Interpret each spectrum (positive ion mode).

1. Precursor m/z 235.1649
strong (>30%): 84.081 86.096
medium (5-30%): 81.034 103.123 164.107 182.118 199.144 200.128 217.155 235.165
Likely formula C10H22N2O4 ([M+H]+, ion C10H23N2O4+). Class: Organooxygen compounds. Estimated probability 0.97. Retention time: 0.2 min.
Chance of each structure for C10H22N2O4 [M+H]+: 0.39 1-(5-aminopentylamino)-3,4,5-trihydroxypentan-2-one, NCCCCCNCC(=O)C(O)C(O)CO; 0.03 NCCCCCNCC1OC(O)C(O)C1O (in silico); 0.58 none of these
Fragment ions: 235.165: C10H23N2O4+ precursor; 217.155: C10H21N2O3+ (loss of H2O); 200.128: C10H18NO3+ (loss of H2O + NH3); 199.144: C10H19N2O2+ (loss of 2 H2O); 182.118: C10H16NO2+ (loss of 2 H2O + NH3); 164.107: C10H14NO+ (loss of H9NO3); 103.123: C5H15N2+; 86.096: C5H12N+; 84.081: C5H10N+; 81.034: C5H5O+

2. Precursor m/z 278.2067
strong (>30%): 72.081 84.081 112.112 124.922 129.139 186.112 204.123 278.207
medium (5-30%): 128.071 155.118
Likely formula C12H27N3O4 ([M+H]+, ion C12H28N3O4+). Estimated probability 0.93. Retention time: 0.2 min.
Fragment ions: 278.207: C12H28N3O4+ precursor; 204.123: C9H18NO4+ (loss of C3H10N2); 186.112: C9H16NO3+ (loss of C3H12N2O); 129.139: C7H17N2+; 128.071: C6H10NO2+; 112.112: C7H14N+; 84.081: C5H10N+; 72.081: C4H10N+

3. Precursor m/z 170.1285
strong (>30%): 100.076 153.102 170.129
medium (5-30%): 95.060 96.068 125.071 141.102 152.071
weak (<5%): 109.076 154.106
Best ion formula, uncertain: C8H16N3O+. Estimated probability 0.80. Retention time: 0.2 min.
Fragment ions: 170.129: C8H16N3O+ precursor; 153.102: C8H13N2O+ (loss of NH3); 141.102: C7H13N2O+ (loss of CH3N); 125.071: C6H9N2O+ (loss of C2H7N); 100.076: C5H10NO+ (loss of C3H6N2); 95.060: C5H7N2+ (loss of C3H9NO)

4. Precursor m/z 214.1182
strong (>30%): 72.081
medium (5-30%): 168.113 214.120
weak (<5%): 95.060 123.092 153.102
The ion is C9H16N3O3+. Estimated probability 0.99. Retention time: 0.2 min.
Fragment ions: 214.120: C9H16N3O3+ precursor; 168.113: C8H14N3O+ (loss of CH2O2); 153.102: C8H13N2O+ (loss of CH3NO2); 123.092: C7H11N2+ (loss of C2H5NO3); 72.081: C4H10N+

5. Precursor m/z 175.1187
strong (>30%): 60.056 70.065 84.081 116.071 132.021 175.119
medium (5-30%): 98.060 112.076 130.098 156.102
The ion is C6H15N4O2+. Class: Carboxylic acids and derivatives. Estimated probability 1.00. Retention time: 0.3 min.
Fragment ions: 175.119: C6H15N4O2+ precursor; 130.098: C5H12N3O+ (loss of CH3NO); 116.071: C5H10NO2+ (loss of CH5N3); 98.060: C5H8NO+ (loss of CH7N3O); 84.081: C5H10N+ (loss of CH5N3O2); 70.065: C4H8N+

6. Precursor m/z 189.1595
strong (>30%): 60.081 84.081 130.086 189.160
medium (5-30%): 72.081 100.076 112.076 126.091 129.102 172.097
The ion is C9H21N2O2+. Estimated probability 1.00. Retention time: 0.3 min.
Fragment ions: 189.160: C9H21N2O2+ precursor; 130.086: C6H12NO2+ (loss of C3H9N); 129.102: C6H13N2O+ (loss of C3H8O); 126.091: C7H12NO+ (loss of C2H9NO); 112.076: C6H10NO+ (loss of C3H11NO); 100.076: C5H10NO+ (loss of C4H11NO); 84.081: C5H10N+; 72.081: C4H10N+; 60.081: C3H10N+

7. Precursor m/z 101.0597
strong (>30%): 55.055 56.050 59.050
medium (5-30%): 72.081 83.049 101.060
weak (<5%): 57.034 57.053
The ion is C5H9O2+. Estimated probability 1.00. Retention time: 0.3 min.
Fragment ions: 101.060: C5H9O2+ precursor; 83.049: C5H7O+ (loss of H2O); 59.050: C3H7O+ (loss of C2H2O); 55.055: C4H7+ (loss of CH2O2)

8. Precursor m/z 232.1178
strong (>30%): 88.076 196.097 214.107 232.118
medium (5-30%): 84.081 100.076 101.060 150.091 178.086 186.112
The ion is C10H18NO5+. Estimated probability 0.99. Retention time: 0.3 min.
Fragment ions: 232.118: C10H18NO5+ precursor; 214.107: C10H16NO4+ (loss of H2O); 196.097: C10H14NO3+ (loss of 2 H2O); 186.112: C9H16NO3+ (loss of CH2O2); 178.086: C10H12NO2+ (loss of 3 H2O); 150.091: C9H12NO+ (loss of CH6O4); 101.060: C5H9O2+; 100.076: C5H10NO+; 88.076: C4H10NO+; 84.081: C5H10N+

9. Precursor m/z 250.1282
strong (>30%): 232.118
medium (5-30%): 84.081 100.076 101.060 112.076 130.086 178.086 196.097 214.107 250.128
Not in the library, but it fragments like a known compound (CC(CO)NC(C=O)C(O)C(O)C(O)CO) offset by +12.0000 = +C. That gives C10H19NO6 ([M+H]+). The formula is firmer than the structure. Retention time: 0.3 min.
Fragment ions: 250.128: C10H20NO6+ precursor; 232.118: C10H18NO5+ (loss of H2O); 214.107: C10H16NO4+ (loss of 2 H2O); 196.097: C10H14NO3+ (loss of 3 H2O); 178.086: C10H12NO2+ (loss of H8O4); 130.086: C6H12NO2+; 112.076: C6H10NO+; 100.076: C5H10NO+; 84.081: C5H10N+

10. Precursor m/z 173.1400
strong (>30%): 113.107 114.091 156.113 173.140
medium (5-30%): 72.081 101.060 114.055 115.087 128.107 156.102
[M+H]+ of C7H16N4O. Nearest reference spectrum Acetylagmatine, CC(=O)NCCCCN=C(N)N; the fit is partial, so an isomer is as likely. Retention time: 0.3 min.
Fragment ions: 173.140: C7H17N4O+ precursor; 156.113: C7H14N3O+ (loss of NH3); 115.087: C5H11N2O+ (loss of C2H6N2); 114.091: C6H12NO+ (loss of CH5N3); 113.107: C6H13N2+ (loss of CH4N2O)

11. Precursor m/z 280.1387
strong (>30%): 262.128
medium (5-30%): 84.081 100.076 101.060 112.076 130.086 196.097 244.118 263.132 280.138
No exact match. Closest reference: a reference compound, CC(CO)NC(C=O)C(O)C(O)C(O)CO ([M+H]+ 238.1285), shifted by +42.0106 (+C2H2O). Formula C11H21NO7, [M+H]+. Treat the relationship as a lead only. Retention time: 0.3 min.
Fragment ions: 280.138: C11H22NO7+ precursor; 262.128: C11H20NO6+ (loss of H2O); 244.118: C11H18NO5+ (loss of 2 H2O); 196.097: C10H14NO3+ (loss of CH8O4); 130.086: C6H12NO2+; 112.076: C6H10NO+; 100.076: C5H10NO+; 84.081: C5H10N+

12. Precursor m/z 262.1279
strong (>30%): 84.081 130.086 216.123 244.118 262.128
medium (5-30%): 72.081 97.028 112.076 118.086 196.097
The ion is C11H20NO6+. Estimated probability 0.95. Possibly an in-source product of scan 11. Retention time: 0.4 min.
Fragment ions: 262.128: C11H20NO6+ precursor; 244.118: C11H18NO5+ (loss of H2O); 216.123: C10H18NO4+ (loss of CH2O2); 196.097: C10H14NO3+ (loss of CH6O3); 130.086: C6H12NO2+; 118.086: C5H12NO2+; 112.076: C6H10NO+; 97.028: C5H5O2+; 84.081: C5H10N+; 72.081: C4H10N+

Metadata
Organism or sample type: Homo sapiens
Mass spectrometer: Q Exactive
Preparation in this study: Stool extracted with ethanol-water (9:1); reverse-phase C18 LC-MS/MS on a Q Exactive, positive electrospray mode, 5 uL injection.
Extract: ethanol-water (9:1)
Method: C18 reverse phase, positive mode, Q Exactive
Treatment: baseline (normal sleep)
Material: stool
Time: visit 1
Title: ONR Primary - Stool
Keywords: metabolomics, GNPS, Humans, Sleep
